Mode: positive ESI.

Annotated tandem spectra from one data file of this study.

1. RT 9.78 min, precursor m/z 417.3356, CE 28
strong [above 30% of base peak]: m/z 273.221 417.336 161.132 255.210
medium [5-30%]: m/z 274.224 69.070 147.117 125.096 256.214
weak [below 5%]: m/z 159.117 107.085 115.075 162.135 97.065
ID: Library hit: Tigogenin; C27H44O3; [M+H]+; CC1CCC2(OC1)OC1CC3C4CCC5CC(O)CCC5(C)C4CCC3(C)C1C2C.
Fragment ions: m/z 417.336 C27H45O3+ precursor; m/z 273.221 C19H29O+; m/z 255.210 C19H27+; m/z 161.132 C12H17+; m/z 159.117 C12H15+; m/z 147.117 C11H15+; m/z 125.096 C8H13O+; m/z 115.075 C6H11O2+; m/z 97.065 C6H9O+; m/z 69.070 C5H9+

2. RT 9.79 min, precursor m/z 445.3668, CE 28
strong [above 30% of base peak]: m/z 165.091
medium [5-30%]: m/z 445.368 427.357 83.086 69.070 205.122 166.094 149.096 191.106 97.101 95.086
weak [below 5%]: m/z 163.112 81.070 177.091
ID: The ion is C29H49O3+.
Fragment ions: m/z 445.368 C29H49O3+ precursor; m/z 427.357 C29H47O2+; m/z 205.122 C13H17O2+; m/z 191.106 C12H15O2+; m/z 177.091 C11H13O2+; m/z 165.091 C10H13O2+; m/z 163.112 C11H15O+; m/z 149.096 C10H13O+; m/z 97.101 C7H13+; m/z 95.086 C7H11+; m/z 83.086 C6H11+; m/z 81.070 C6H9+; m/z 69.070 C5H9+

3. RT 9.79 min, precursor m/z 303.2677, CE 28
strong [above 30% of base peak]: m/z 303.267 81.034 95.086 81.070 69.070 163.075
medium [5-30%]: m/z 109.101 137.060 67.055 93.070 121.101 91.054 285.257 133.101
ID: The ion is C21H35O+.
Fragment ions: m/z 303.267 C21H35O+ precursor; m/z 285.257 C21H33+; m/z 133.101 C10H13+; m/z 121.101 C9H13+; m/z 109.101 C8H13+; m/z 95.086 C7H11+; m/z 93.070 C7H9+; m/z 91.054 C7H7+; m/z 81.070 C6H9+; m/z 81.034 C5H5O+; m/z 69.070 C5H9+; m/z 67.055 C5H7+

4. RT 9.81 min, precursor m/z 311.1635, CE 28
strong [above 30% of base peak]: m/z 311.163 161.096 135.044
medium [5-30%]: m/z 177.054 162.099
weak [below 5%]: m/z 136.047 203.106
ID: The ion is C20H23O3+. Class: Linear 1,3-diarylpropanoids.
Fragment ions: m/z 311.163 C20H23O3+ precursor; m/z 203.106 C13H15O2+; m/z 177.054 C10H9O3+; m/z 161.096 C11H13O+; m/z 135.044 C8H7O2+

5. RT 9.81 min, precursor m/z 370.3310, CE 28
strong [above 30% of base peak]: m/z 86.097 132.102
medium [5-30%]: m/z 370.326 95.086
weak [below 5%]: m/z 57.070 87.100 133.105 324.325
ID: Ion C22H44NO3+, likely [M+H]+ of C22H43NO3; structure open.
Fragment ions: m/z 324.325 C21H42NO+; m/z 132.102 C6H14NO2+; m/z 95.086 C7H11+; m/z 86.097 C5H12N+; m/z 57.070 C4H9+
Possible structures for C22H43NO3 [M+H]+ (probability): Leu-C16:0, CCCCCCCCCCCCCCCC(=O)NC(CC(C)C)C(=O)O (0.30); N-Palmitoyl isoleucine, CCCCCCCCCCCCCCCC(=O)NC(C(=O)O)C(C)CC (0.09); other (0.61)

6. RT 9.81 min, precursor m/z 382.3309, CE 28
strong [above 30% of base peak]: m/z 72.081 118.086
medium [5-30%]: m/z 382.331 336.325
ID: The ion is C23H44NO3+.
Fragment ions: m/z 382.331 C23H44NO3+ precursor; m/z 336.325 C22H42NO+; m/z 118.086 C5H12NO2+; m/z 72.081 C4H10N+

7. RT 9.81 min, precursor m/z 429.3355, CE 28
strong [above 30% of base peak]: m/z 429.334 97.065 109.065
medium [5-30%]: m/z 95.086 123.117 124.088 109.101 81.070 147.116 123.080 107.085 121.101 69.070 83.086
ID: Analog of Testosterone cypionate (CC12CCC(=O)C=C1CCC1C2CCC2(C)C(OC(=O)CCC3CCCC3)CCC12); mass difference +16.0313, +CH4. 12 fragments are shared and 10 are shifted. Likely C28H44O3, observed as [M+H]+. The formula is firmer than the structure.
Fragment ions: m/z 429.334 C28H45O3+ precursor; m/z 147.116 C11H15+; m/z 123.117 C9H15+; m/z 123.080 C8H11O+; m/z 121.101 C9H13+; m/z 109.101 C8H13+; m/z 109.065 C7H9O+; m/z 107.085 C8H11+; m/z 97.065 C6H9O+; m/z 95.086 C7H11+; m/z 83.086 C6H11+; m/z 81.070 C6H9+; m/z 69.070 C5H9+

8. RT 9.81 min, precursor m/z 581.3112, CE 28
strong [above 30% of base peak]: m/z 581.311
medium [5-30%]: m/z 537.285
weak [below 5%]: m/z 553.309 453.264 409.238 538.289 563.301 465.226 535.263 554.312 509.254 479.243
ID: No confident match or formula.

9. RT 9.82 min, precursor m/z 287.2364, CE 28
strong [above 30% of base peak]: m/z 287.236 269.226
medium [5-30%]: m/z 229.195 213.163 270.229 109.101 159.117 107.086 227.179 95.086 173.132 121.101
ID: The ion is C20H31O+.
Fragment ions: m/z 287.236 C20H31O+ precursor; m/z 269.226 C20H29+; m/z 229.195 C17H25+; m/z 227.179 C17H23+; m/z 213.163 C16H21+; m/z 173.132 C13H17+; m/z 159.117 C12H15+; m/z 121.101 C9H13+; m/z 109.101 C8H13+; m/z 107.086 C8H11+; m/z 95.086 C7H11+

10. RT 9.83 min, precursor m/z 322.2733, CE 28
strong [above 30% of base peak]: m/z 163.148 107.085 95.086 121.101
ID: The ion is C20H36NO2+.
Fragment ions: m/z 163.148 C12H19+; m/z 121.101 C9H13+; m/z 107.085 C8H11+; m/z 95.086 C7H11+

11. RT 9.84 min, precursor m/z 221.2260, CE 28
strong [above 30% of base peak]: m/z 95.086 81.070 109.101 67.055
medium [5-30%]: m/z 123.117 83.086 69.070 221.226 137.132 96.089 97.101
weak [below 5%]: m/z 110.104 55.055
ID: The ion is C16H29+.
Fragment ions: m/z 221.226 C16H29+ precursor; m/z 137.132 C10H17+; m/z 123.117 C9H15+; m/z 109.101 C8H13+; m/z 97.101 C7H13+; m/z 95.086 C7H11+; m/z 83.086 C6H11+; m/z 81.070 C6H9+; m/z 69.070 C5H9+; m/z 67.055 C5H7+; m/z 55.055 C4H7+

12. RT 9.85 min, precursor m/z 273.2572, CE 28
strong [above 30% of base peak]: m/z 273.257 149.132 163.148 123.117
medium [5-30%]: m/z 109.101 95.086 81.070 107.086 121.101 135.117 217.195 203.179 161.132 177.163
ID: The ion is C20H33+.
Fragment ions: m/z 273.257 C20H33+ precursor; m/z 217.195 C16H25+; m/z 203.179 C15H23+; m/z 177.163 C13H21+; m/z 163.148 C12H19+; m/z 161.132 C12H17+; m/z 149.132 C11H17+; m/z 135.117 C10H15+; m/z 123.117 C9H15+; m/z 121.101 C9H13+; m/z 109.101 C8H13+; m/z 107.086 C8H11+; m/z 95.086 C7H11+; m/z 81.070 C6H9+

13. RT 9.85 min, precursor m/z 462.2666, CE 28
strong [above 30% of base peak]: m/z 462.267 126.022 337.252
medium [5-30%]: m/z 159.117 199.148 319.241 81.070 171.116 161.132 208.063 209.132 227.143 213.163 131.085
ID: Tentative composition C26H40NO4S+.
Fragment ions: m/z 462.267 C26H40NO4S+ precursor; m/z 337.252 C24H33O+; m/z 319.241 C24H31+; m/z 227.143 C16H19O+; m/z 213.163 C16H21+; m/z 209.132 C16H17+; m/z 208.063 C7H14NO4S+; m/z 199.148 C15H19+; m/z 171.116 C13H15+; m/z 161.132 C12H17+; m/z 159.117 C12H15+; m/z 131.085 C10H11+; m/z 126.022 C2H8NO3S+; m/z 81.070 C6H9+

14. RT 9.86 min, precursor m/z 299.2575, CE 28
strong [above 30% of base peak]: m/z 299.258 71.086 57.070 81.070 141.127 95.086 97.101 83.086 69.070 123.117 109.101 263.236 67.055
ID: The ion is C18H35O3+.
Fragment ions: m/z 299.258 C18H35O3+ precursor; m/z 263.236 C18H31O+; m/z 141.127 C9H17O+; m/z 123.117 C9H15+; m/z 109.101 C8H13+; m/z 97.101 C7H13+; m/z 95.086 C7H11+; m/z 83.086 C6H11+; m/z 81.070 C6H9+; m/z 71.086 C5H11+; m/z 69.070 C5H9+; m/z 67.055 C5H7+; m/z 57.070 C4H9+

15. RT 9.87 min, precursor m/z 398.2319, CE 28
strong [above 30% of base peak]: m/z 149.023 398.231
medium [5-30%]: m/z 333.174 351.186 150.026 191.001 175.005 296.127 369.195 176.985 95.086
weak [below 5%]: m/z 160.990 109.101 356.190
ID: The ion is C24H32NO4+.
Fragment ions: m/z 398.231 C24H32NO4+ precursor; m/z 296.127 C18H18NO3+; m/z 149.023 C8H5O3+; m/z 109.101 C8H13+; m/z 95.086 C7H11+

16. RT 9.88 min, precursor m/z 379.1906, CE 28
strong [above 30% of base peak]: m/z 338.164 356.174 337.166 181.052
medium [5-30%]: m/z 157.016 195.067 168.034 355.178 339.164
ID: Not annotated.

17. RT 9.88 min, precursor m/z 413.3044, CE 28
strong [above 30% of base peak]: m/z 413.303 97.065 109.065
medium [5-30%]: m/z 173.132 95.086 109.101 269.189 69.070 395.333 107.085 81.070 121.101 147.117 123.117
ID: The ion is C27H41O3+.
Fragment ions: m/z 413.303 C27H41O3+ precursor; m/z 269.189 C19H25O+; m/z 173.132 C13H17+; m/z 147.117 C11H15+; m/z 123.117 C9H15+; m/z 121.101 C9H13+; m/z 109.101 C8H13+; m/z 109.065 C7H9O+; m/z 107.085 C8H11+; m/z 97.065 C6H9O+; m/z 95.086 C7H11+; m/z 81.070 C6H9+; m/z 69.070 C5H9+

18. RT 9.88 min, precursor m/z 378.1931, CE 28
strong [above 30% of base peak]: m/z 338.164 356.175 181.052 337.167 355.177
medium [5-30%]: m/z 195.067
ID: Not annotated.

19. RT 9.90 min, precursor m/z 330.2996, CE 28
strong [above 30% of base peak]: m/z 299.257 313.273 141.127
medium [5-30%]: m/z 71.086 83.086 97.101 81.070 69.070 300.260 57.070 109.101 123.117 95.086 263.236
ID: Ion C19H40NO3+, likely [M+NH4]+ of C19H36O3; structure open.
Fragment ions: m/z 313.273 C19H37O3+; m/z 299.257 C18H35O3+; m/z 263.236 C18H31O+; m/z 141.127 C9H17O+; m/z 123.117 C9H15+; m/z 109.101 C8H13+; m/z 97.101 C7H13+; m/z 95.086 C7H11+; m/z 83.086 C6H11+; m/z 81.070 C6H9+; m/z 71.086 C5H11+; m/z 69.070 C5H9+; m/z 57.070 C4H9+

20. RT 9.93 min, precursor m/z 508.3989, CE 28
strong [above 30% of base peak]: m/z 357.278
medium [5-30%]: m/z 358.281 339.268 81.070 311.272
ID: Not annotated.

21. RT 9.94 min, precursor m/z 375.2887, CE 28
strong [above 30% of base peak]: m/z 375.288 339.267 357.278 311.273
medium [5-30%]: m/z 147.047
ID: The ion is C24H39O3+.
Fragment ions: m/z 375.288 C24H39O3+ precursor; m/z 357.278 C24H37O2+; m/z 339.267 C24H35O+; m/z 311.273 C23H35+

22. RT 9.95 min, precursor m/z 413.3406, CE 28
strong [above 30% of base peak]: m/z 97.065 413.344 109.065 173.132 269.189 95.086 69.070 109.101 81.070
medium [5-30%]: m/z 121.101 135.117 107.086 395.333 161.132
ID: Ion C28H45O2+, likely [M+H]+ of C28H44O2; structure open.
Fragment ions: m/z 413.344 C28H45O2+ precursor; m/z 269.189 C19H25O+; m/z 173.132 C13H17+; m/z 161.132 C12H17+; m/z 135.117 C10H15+; m/z 121.101 C9H13+; m/z 109.101 C8H13+; m/z 109.065 C7H9O+; m/z 107.086 C8H11+; m/z 97.065 C6H9O+; m/z 95.086 C7H11+; m/z 81.070 C6H9+; m/z 69.070 C5H9+

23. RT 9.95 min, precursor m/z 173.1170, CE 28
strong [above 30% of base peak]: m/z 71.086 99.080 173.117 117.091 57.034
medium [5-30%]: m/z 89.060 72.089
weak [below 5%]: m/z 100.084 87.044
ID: The ion is C9H17O3+.
Fragment ions: m/z 173.117 C9H17O3+ precursor; m/z 117.091 C6H13O2+; m/z 99.080 C6H11O+; m/z 89.060 C4H9O2+; m/z 87.044 C4H7O2+; m/z 71.086 C5H11+; m/z 57.034 C3H5O+

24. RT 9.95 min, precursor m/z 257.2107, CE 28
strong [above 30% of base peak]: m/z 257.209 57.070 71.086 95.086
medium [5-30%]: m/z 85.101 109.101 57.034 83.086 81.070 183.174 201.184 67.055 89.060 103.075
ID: C15H30O4, seen as [M+H-H2O]+: MG 12:0. The spectrum gives chain length, not branching or attachment site.
Fragment ions: m/z 257.209 C15H29O3+ precursor; m/z 201.184 C12H25O2+; m/z 183.174 C12H23O+; m/z 109.101 C8H13+; m/z 103.075 C5H11O2+; m/z 95.086 C7H11+; m/z 85.101 C6H13+; m/z 83.086 C6H11+; m/z 81.070 C6H9+; m/z 71.086 C5H11+; m/z 67.055 C5H7+; m/z 57.070 C4H9+; m/z 57.034 C3H5O+

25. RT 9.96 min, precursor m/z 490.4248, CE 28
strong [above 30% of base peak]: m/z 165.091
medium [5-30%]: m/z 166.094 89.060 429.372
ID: The ion is C31H56NO3+.
Fragment ions: m/z 429.372 C29H49O2+; m/z 165.091 C10H13O2+

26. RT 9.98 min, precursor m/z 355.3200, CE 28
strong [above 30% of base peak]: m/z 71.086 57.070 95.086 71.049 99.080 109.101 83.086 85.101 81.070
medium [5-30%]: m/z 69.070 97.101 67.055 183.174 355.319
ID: The ion is C22H43O3+.
Fragment ions: m/z 355.319 C22H43O3+ precursor; m/z 183.174 C12H23O+; m/z 109.101 C8H13+; m/z 99.080 C6H11O+; m/z 97.101 C7H13+; m/z 95.086 C7H11+; m/z 85.101 C6H13+; m/z 83.086 C6H11+; m/z 81.070 C6H9+; m/z 71.086 C5H11+; m/z 71.049 C4H7O+; m/z 69.070 C5H9+; m/z 67.055 C5H7+; m/z 57.070 C4H9+

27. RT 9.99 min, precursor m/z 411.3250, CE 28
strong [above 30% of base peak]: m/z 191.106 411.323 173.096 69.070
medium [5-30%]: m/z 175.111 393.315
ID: The ion is C28H43O2+.
Fragment ions: m/z 411.323 C28H43O2+ precursor; m/z 393.315 C28H41O+; m/z 191.106 C12H15O2+; m/z 175.111 C12H15O+; m/z 173.096 C12H13O+; m/z 69.070 C5H9+

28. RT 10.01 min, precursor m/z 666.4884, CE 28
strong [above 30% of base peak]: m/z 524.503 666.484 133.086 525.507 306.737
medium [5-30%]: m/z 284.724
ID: Not annotated.

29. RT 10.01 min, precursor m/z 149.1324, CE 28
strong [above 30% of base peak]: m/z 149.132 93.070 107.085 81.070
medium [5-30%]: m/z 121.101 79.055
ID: The ion is C11H17+.
Fragment ions: m/z 149.132 C11H17+ precursor; m/z 121.101 C9H13+; m/z 107.085 C8H11+; m/z 93.070 C7H9+; m/z 81.070 C6H9+; m/z 79.055 C6H7+

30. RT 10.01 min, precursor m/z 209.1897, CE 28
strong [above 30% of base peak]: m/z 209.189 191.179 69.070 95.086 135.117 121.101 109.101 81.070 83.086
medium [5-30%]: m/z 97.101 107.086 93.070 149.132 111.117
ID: The ion is C14H25O+.
Fragment ions: m/z 209.189 C14H25O+ precursor; m/z 191.179 C14H23+; m/z 149.132 C11H17+; m/z 135.117 C10H15+; m/z 121.101 C9H13+; m/z 111.117 C8H15+; m/z 109.101 C8H13+; m/z 107.086 C8H11+; m/z 97.101 C7H13+; m/z 95.086 C7H11+; m/z 93.070 C7H9+; m/z 83.086 C6H11+; m/z 81.070 C6H9+; m/z 69.070 C5H9+

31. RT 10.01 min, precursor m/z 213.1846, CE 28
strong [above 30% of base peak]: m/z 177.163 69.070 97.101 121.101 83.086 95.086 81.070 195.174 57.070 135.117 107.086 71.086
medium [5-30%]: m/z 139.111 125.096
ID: The ion is C13H25O2+.
Fragment ions: m/z 195.174 C13H23O+; m/z 177.163 C13H21+; m/z 139.111 C9H15O+; m/z 135.117 C10H15+; m/z 125.096 C8H13O+; m/z 107.086 C8H11+; m/z 97.101 C7H13+; m/z 95.086 C7H11+; m/z 83.086 C6H11+; m/z 81.070 C6H9+; m/z 71.086 C5H11+; m/z 69.070 C5H9+; m/z 57.070 C4H9+
Possible structures (probability): 13-Hydroxytridecanoic acid, O=C(O)CCCCCCCCCCCCO as [M+H-H2O]+ (0.04); delta-Tridecalactone, CCCCCCCCC1CCCC(=O)O1 as [M+H]+ (0.04); 8-hydroxytridecanoic acid, CCCCCC(O)CCCCCCC(=O)O as [M+H-H2O]+ (0.03); other (0.89)

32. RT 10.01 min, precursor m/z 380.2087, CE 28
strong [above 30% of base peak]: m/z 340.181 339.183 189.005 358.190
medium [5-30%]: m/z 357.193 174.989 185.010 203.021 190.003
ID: Not annotated.

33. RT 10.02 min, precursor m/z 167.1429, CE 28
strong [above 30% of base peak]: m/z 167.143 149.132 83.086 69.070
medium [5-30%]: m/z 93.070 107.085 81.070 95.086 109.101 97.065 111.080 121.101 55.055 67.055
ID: Level 3: related to the [M+H-2H2O]+ ion of 12-Hydroxy lauric acid, O=C(O)CCCCCCCCCCCO, with -CH2 (-14.0157 Da). (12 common, 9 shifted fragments) Ion formula C11H19O+.
Fragment ions: m/z 167.143 C11H19O+ precursor; m/z 149.132 C11H17+; m/z 121.101 C9H13+; m/z 111.080 C7H11O+; m/z 109.101 C8H13+; m/z 107.085 C8H11+; m/z 97.065 C6H9O+; m/z 95.086 C7H11+; m/z 93.070 C7H9+; m/z 83.086 C6H11+; m/z 81.070 C6H9+; m/z 69.070 C5H9+; m/z 67.055 C5H7+; m/z 55.055 C4H7+
